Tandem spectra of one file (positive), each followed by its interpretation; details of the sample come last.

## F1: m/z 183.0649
165.054 999 C9H9O3+ loss of H2O
137.060 969 C8H9O2+ loss of CH2O2
123.044 520 C7H7O2+ loss of C2H4O2
139.086 432
72.081 391
109.065 372 C7H9O+ loss of C2H2O3
84.044 285
95.049 240 C6H7O+ loss of C3H4O3
183.064 238 C9H11O4+ precursor
155.081 235
Identity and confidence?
The ion is C9H11O4+. Observed at 480 s.

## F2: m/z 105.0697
105.070 999 C8H9+ precursor
79.054 187 C6H7+ loss of C2H2
103.054 131
95.049 71
53.039 45 C4H5+ loss of C4H4
55.018 9
77.038 9 C6H5+ loss of C2H4
51.023 8 C4H3+ loss of C4H6
Identity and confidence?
The ion is C8H9+. Observed at 480 s.

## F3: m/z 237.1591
237.159 999 C13H21N2O2+ precursor
137.107 348 C8H13N2+ loss of C5H8O2
101.060 259 C5H9O2+ loss of C8H12N2
55.054 73 C4H7+ loss of C9H14N2O2
83.049 48 C5H7O+ loss of C8H14N2O
59.049 17 C3H7O+ loss of C10H14N2O
219.113 17
What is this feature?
The ion is C13H21N2O2+. Observed at 481 s.

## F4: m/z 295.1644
295.164 999 C15H23N2O4+ precursor
101.060 169 C5H9O2+ loss of C10H14N2O2
195.113 152 C10H15N2O2+ loss of C5H8O2
177.102 135 C10H13N2O+ loss of C5H10O3
55.054 45 C4H7+
149.107 27 C9H13N2+ loss of C6H10O4
83.049 26 C5H7O+
59.049 8 C3H7O+
Identity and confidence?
The ion is C15H23N2O4+. Observed at 483 s.

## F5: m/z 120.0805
120.081 999 C8H10N+ precursor
103.054 202 C8H7+ loss of NH3
97.007 97
93.070 72 C7H9+ loss of HCN
74.060 45
56.050 27 C3H6N+ loss of C5H4
91.054 26 C7H7+ loss of CH3N
96.941 14
78.931 14
102.055 14
What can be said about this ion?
The ion is C8H10N+. May be an in-source fragment. Observed at 485 s.

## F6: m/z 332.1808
187.107 999 C8H15N2O3+ loss of C6H11NO3
72.081 471 C4H10N+
215.102 426 C9H15N2O4+ loss of C5H11NO2
173.092 393 C7H13N2O3+ loss of C7H13NO3
201.087 258 C8H13N2O4+ loss of C6H13NO2
233.113 194 C9H17N2O5+ loss of C5H9NO
86.096 187 C5H12N+
118.086 119 C5H12NO2+
169.097 111 C8H13N2O2+ loss of C6H13NO4
102.055 105 C4H8NO2+
Which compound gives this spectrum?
C14H26N3O6+; most likely C14H25N3O6 as [M+H]+. No structure assigned. Observed at 487 s.

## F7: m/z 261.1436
132.102 999 C6H14NO2+ loss of C5H7NO3
86.096 959 C5H12N+ loss of C6H9NO5
198.112 243 C10H16NO3+ loss of CH5NO2
244.117 241 C11H18NO5+ loss of NH3
261.147 229 C11H21N2O5+ precursor
84.044 192 C4H6NO+ loss of C7H15NO4
130.050 181 C5H8NO3+ loss of C6H13NO2
Which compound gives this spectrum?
Level 2: gamma-Glutamylleucine | C11H20N2O5 | [M+H]+ | CC(C)CC(NC(=O)CCC(N)C(=O)O)C(=O)O Isomers are not excluded. Observed at 490 s.

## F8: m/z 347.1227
167.081 999 C8H11N2O2+ loss of C9H8O4
273.123 692 C15H17N2O3+ loss of C2H2O3
347.124 639 C17H19N2O6+ precursor
301.118 335 C16H17N2O4+ loss of CH2O2
240.057 86
232.153 85
329.112 85 C17H17N2O5+ loss of H2O
230.048 83
84.081 62 C5H10N+
163.039 50 C9H7O3+ loss of C8H12N2O3
Annotation?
C17H19N2O6+; most likely C17H18N2O6 as [M+H]+. No structure assigned. Observed at 491 s.

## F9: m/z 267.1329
74.060 999 C3H8NO+ loss of C10H11NO3
166.086 758 C9H12NO2+ (*NC(Cc1ccccc1)C(=O)O)
267.135 367 C13H19N2O4+ precursor
120.081 187 C8H10N+ phenylalanine immonium
221.128 151 C12H17N2O2+ loss of CH2O2
249.124 90 C13H17N2O3+ loss of H2O
56.050 59 C3H6N+
Best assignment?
[M+H]+, C13H18N2O4, CC(O)C(N)C(=O)NC(Cc1ccccc1)C(=O)O, H-Thr-Phe-OH [level 2]. Observed at 495 s.

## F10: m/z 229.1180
183.113 999 C9H15N2O2+ loss of CH2O2
116.070 904 C5H10NO2+ loss of C5H7NO2
118.086 497 C5H12NO2+ loss of C5H5NO2
86.096 456 C5H12N+ loss of C5H5NO4
72.081 452 C4H10N+ loss of C6H7NO4
84.044 336 C4H6NO+ loss of C6H11NO3
188.070 144
183.092 132
70.065 124 C4H8N+ loss of C6H9NO4
146.060 116 C9H8NO+ loss of CH9NO3
What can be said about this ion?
C10H17N2O4+; most likely C10H16N2O4 as [M+H]+. No structure assigned. Class: Carboxylic acids and derivatives. Observed at 497 s.
Ranked candidates for C10H16N2O4 [M+H]+: Pyroglutamylvaline, CC(C)C(NC(=O)C1CCC(=O)N1)C(=O)O (0.23); Hydroxyprolyl-Proline, O=C(O)C1CCCN1C(=O)C1CC(O)CN1 (0.03); CC(C)C(N)C(=O)N1C(=O)CCC1C(=O)O (0.03); other (0.71)

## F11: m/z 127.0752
81.070 999 C6H9+ loss of CH2O2
127.075 305 C7H11O2+ precursor
109.065 172 C7H9O+ loss of H2O
110.024 124
81.045 41
What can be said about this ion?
The ion is C7H11O2+. Observed at 498 s.

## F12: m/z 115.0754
69.070 999 C5H9+ loss of CH2O2
55.935 257
115.076 225 C6H11O2+ precursor
59.049 201 C3H7O+ loss of C3H4O
87.044 192 C4H7O2+ loss of C2H4
73.938 140
87.091 133
72.937 126
73.065 125 C4H9O+ loss of C2H2O
92.057 121
Best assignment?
C6H11O2+; most likely C6H10O2 as [M+H]+. No structure assigned. Class: Lactones. Observed at 498 s.
Ranked candidates for C6H10O2 [M+H]+: Caprolactone, O=C1CCCCCO1 (0.26); other (0.74)

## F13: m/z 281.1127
166.086 999 C9H12NO2+ loss of C4H5NO3
120.081 733 C8H10N+ loss of C5H7NO5
235.108 409 C12H15N2O3+ loss of CH2O2
200.070 343 C12H10NO2+ loss of CH7NO3
88.039 299 C3H6NO2+ loss of C10H11NO3
246.076 276 C13H12NO4+ loss of H2O + NH3
175.087 234 C10H11N2O+ loss of C3H6O4
221.092 214 C11H13N2O3+ loss of C2H4O2
69.070 184
281.116 168
Identity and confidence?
Level 3: C13H16N2O5 | [M+H]+ | Asp-Phe or isomer | NC(CC(=O)O)C(=O)NC(Cc1ccccc1)C(=O)O. Observed at 499 s.

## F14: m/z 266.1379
266.138 999 C14H20NO4+ precursor
220.133 509 C13H18NO2+ loss of CH2O2
202.122 407 C13H16NO+ loss of CH2O2 + H2O
120.081 199 C8H10N+ loss of C6H10O4
101.060 162 C5H9O2+ loss of C9H11NO2
166.086 141 C9H12NO2+ loss of C5H8O2
207.101 125 C12H15O3+ loss of C2H5NO
222.058 70
204.065 37 C11H10NO3+ loss of C3H10O
55.055 35 C4H7+
Annotation?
The ion is C14H20NO4+. Class: Carboxylic acids and derivatives. Observed at 505 s.

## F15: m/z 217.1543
200.128 999 C10H18NO3+ loss of NH3
101.071 759 C4H9N2O+ loss of C6H12O2
199.144 184 C10H19N2O2+ loss of H2O
181.133 150 C10H17N2O+ loss of 2 H2O
217.154 123 C10H21N2O3+ precursor
157.105 75
119.081 74 C4H11N2O2+ loss of C6H10O
99.080 70 C6H11O+ loss of C4H10N2O2
154.122 66 C9H16NO+ loss of CH5NO2
56.050 54 C3H6N+ loss of C7H15NO3
Which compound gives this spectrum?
C10H21N2O3+; most likely C10H20N2O3 as [M+H]+. No structure assigned. Class: Carboxylic acids and derivatives. Observed at 507 s.
Ranked candidates for C10H20N2O3 [M+H]+: CCCCCC(=O)NC(CCN)C(=O)O (in silico) (0.22); other (0.78)

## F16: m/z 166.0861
120.081 999 C8H10N+ loss of CH2O2
138.091 965 C8H12NO+ loss of CO
166.086 361 C9H12NO2+ precursor
142.967 81
122.060 70 C7H8NO+ loss of C2H4O
110.096 68 C7H12N+ loss of C2O2
What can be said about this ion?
The ion is C9H12NO2+. Observed at 509 s.

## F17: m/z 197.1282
134.096 999 C9H12N+ loss of CH5NO2
197.128 556 C10H17N2O2+ precursor
84.081 209 C5H10N+ loss of C5H7NO2
130.086 177 C6H12NO2+ loss of C4H5N
What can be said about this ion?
The ion is C10H17N2O2+. Observed at 513 s.

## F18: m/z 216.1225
104.070 999 C4H10NO2+ loss of C6H8O2
113.059 834 C6H9O2+ loss of C4H9NO2
170.081 614 C8H12NO3+ loss of C2H6O
216.119 328
86.060 284 C4H8NO+ loss of C6H10O3
198.112 276 C10H16NO3+ loss of H2O
87.044 256 C4H7O2+ loss of C6H11NO2
198.076 202
198.149 138
128.070 135 C6H10NO2+ loss of C4H8O2
What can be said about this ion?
The ion is C10H18NO4+. Observed at 517 s.
Ranked candidates: Fuscoatramide, CC(=CC(=O)NCCCC(=O)O)CCO as [M+H]+ (0.08); Hopantenic acid, CC(C)(CO)C(O)C(=O)NCCCC(=O)O as [M+H-H2O]+ (0.06); other (0.86)

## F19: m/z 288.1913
143.118 999 C7H15N2O+ loss of C6H11NO3
171.112 254 C8H15N2O2+ loss of C5H11NO2
86.096 153 C5H12N+
118.086 102 C5H12NO2+ loss of C8H14N2O2
72.081 57 C4H10N+
75.055 51 C2H7N2O+
What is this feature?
C13H26N3O4+; most likely C13H25N3O4 as [M+H]+. No structure assigned. Observed at 520 s.
Ranked candidates for C13H25N3O4 [M+H]+: Gly-Ile-Val, CCC(C)C(NC(=O)CN)C(=O)NC(C(=O)O)C(C)C (0.23); Gly-Leu-Val, CC(C)CC(NC(=O)CN)C(=O)NC(C(=O)O)C(C)C (0.07); other (0.70)

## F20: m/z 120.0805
120.081 999 C8H10N+ precursor
103.054 194 C8H7+ loss of NH3
97.007 82
93.070 64 C7H9+ loss of HCN
92.049 25 C6H6N+ loss of C2H4
91.054 20 C7H7+ loss of CH3N
92.057 20
74.060 20
70.065 19 C4H8N+ loss of C4H2
96.995 15
What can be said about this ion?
The ion is C8H10N+. Observed at 520 s.

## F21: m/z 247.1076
188.070 999 C11H10NO2+ loss of C2H5NO
60.081 419 C3H10N+ loss of C10H5NO3
156.081 251 C11H10N+ loss of C2H5NO3
230.081 140 C13H12NO3+ loss of NH3
146.060 132 C9H8NO+ loss of C4H7NO2
174.091 78 C11H12NO+ loss of C2H3NO2
247.107 60 C13H15N2O3+ precursor
144.081 50 C10H10N+ loss of C3H5NO3
229.097 46 C13H13N2O2+ loss of H2O
What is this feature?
C13H15N2O3+; most likely C13H14N2O3 as [M+H]+. No structure assigned. Observed at 524 s.

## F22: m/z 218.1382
148.096 999 C6H14NO3+ loss of C4H6O
172.133 692 C9H18NO2+ loss of CH2O2
200.164 669
200.128 582 C10H18NO3+ loss of H2O
102.091 472 C5H12NO+ loss of C5H8O3
84.081 314 C5H10N+ loss of C5H10O4
218.139 255 C10H20NO4+ precursor
182.154 233
182.117 218 C10H16NO2+ loss of 2 H2O
85.065 176 C5H9O+ loss of C5H11NO3
Annotation?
The ion is C10H20NO4+. Class: Carboxylic acids and derivatives. Observed at 524 s.

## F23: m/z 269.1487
269.149 999 C13H21N2O4+ precursor
233.128 172 C13H17N2O2+ loss of 2 H2O
251.138 161 C13H19N2O3+ loss of H2O
205.133 135 C12H17N2O+ loss of CH2O2 + H2O
195.112 36 C10H15N2O2+ loss of C3H6O2
246.034 29
215.117 23 C13H15N2O+ loss of 3 H2O
197.128 17 C10H17N2O2+ loss of C3H4O2
70.065 15 C4H8N+ loss of C9H13NO4
210.052 12
Best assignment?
C13H21N2O4+; most likely C13H20N2O4 as [M+H]+. No structure assigned. Observed at 527 s.

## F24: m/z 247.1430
156.081 999 C11H10N+ loss of C3H9NO2
230.081 549
188.070 314 C11H10NO2+ loss of C3H9N
174.091 305 C11H12NO+ loss of C3H7NO
229.097 175
144.081 123 C10H10N+ loss of C4H9NO2
247.145 115 C14H19N2O2+ precursor
184.075 111 C12H10NO+ loss of C2H9NO
202.086 102 C12H12NO2+ loss of C2H7N
170.060 99 C11H8NO+ loss of C3H11NO
Which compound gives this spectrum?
The ion is C14H19N2O2+. Observed at 528 s.

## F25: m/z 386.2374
103.039 999 C4H7O3+
341.180 913 C14H29O9+ loss of C2H7N
133.086 758 C6H13O3+
89.060 560 C4H9O2+
386.240 245 C16H36NO9+ precursor
147.065 214 C6H11O4+
177.112 198 C8H17O4+
87.044 168 C4H7O2+
235.117 163
131.070 160 C6H11O3+
Annotation?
C16H36NO9+; most likely C16H32O9 as [M+NH4]+. No structure assigned. Observed at 530 s.
Ranked candidates for C16H32O9 [M+NH4]+: CCOC(=O)COCCOCCOCCOCCOCCOCCO (0.14); other (0.86)

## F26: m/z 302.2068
143.118 999 C7H15N2O+ loss of C7H13NO3
171.112 471 C8H15N2O2+ loss of C6H13NO2
72.081 351 C4H10N+
86.096 169 C5H12N+
132.102 120 C6H14NO2+ loss of C8H14N2O2
284.111 79
203.138 64 C9H19N2O3+ loss of C5H9NO
101.060 53 C5H9O2+
250.987 50
231.171 44 C11H23N2O3+ loss of C3H5NO
Best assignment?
C14H28N3O4+; most likely C14H27N3O4 as [M+H]+. No structure assigned. Observed at 532 s.
Ranked candidates for C14H27N3O4 [M+H]+: Ala-Val-Ile, CCC(C)C(NC(=O)C(NC(=O)C(C)N)C(C)C)C(=O)O (0.17); Ala-Val-Leu, CC(C)CC(NC(=O)C(NC(=O)C(C)N)C(C)C)C(=O)O (0.12); other (0.71)

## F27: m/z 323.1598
178.086 999 C10H12NO2+ loss of C6H11NO3
323.159 549 C16H23N2O5+ precursor
164.070 302 C9H10NO2+ loss of C7H13NO3
84.081 215 C5H10N+
305.148 123
130.086 104 C6H12NO2+ loss of C10H11NO3
132.081 87 C9H10N+ loss of C7H13NO5
287.139 68 C16H19N2O3+ loss of 2 H2O
260.127 61 C15H18NO3+ loss of CH5NO2
259.144 59 C15H19N2O2+ loss of CH2O2 + H2O
What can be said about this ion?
The ion is C16H23N2O5+. Observed at 536 s.

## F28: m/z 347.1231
347.123 999 C17H19N2O6+ precursor
287.102 167 C15H15N2O4+ loss of C2H4O2
301.117 139 C16H17N2O4+ loss of CH2O2
182.081 83 C9H12NO3+ loss of C8H7NO3
269.092 77 C15H13N2O3+ loss of C2H6O3
268.096 77 C16H14NO3+ loss of CH5NO3
166.050 67 C8H8NO3+ loss of C9H11NO3
311.102 67 C17H15N2O4+ loss of 2 H2O
286.107 67 C16H16NO4+ loss of CH3NO2
329.112 63 C17H17N2O5+ loss of H2O
Identity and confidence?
C17H19N2O6+; most likely C17H18N2O6 as [M+H]+. No structure assigned. Observed at 536 s.

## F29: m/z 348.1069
284.091 999 C16H14NO4+ loss of CH2O2 + H2O
208.060 291 C10H10NO4+ loss of C7H8O3
330.094 280
312.083 225
268.095 212 C16H14NO3+ loss of CH4O4
240.101 172 C15H14NO2+ loss of C2H4O5
164.070 136 C9H10NO2+ loss of C8H8O5
256.096 125 C15H14NO3+ loss of C2H4O4
288.107 103
302.102 100 C16H16NO5+ loss of CH2O2
What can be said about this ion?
C17H18NO7+; most likely C17H17NO7 as [M+H]+. No structure assigned. Observed at 537 s.

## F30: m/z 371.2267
89.060 999 C4H9O2+
133.086 658 C6H13O3+
177.112 153 C8H17O4+ loss of C8H18O5
371.231 79 C16H35O9+ precursor
Best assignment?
The ion is C16H35O9+. Class: Organooxygen compounds. Observed at 540 s.

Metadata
Source: Homo sapiens
Sample: material: stool; extract: wet; method: LC-MS/MS positive, data-dependent MS2 setting IE2; treatment: vegan diet
Project: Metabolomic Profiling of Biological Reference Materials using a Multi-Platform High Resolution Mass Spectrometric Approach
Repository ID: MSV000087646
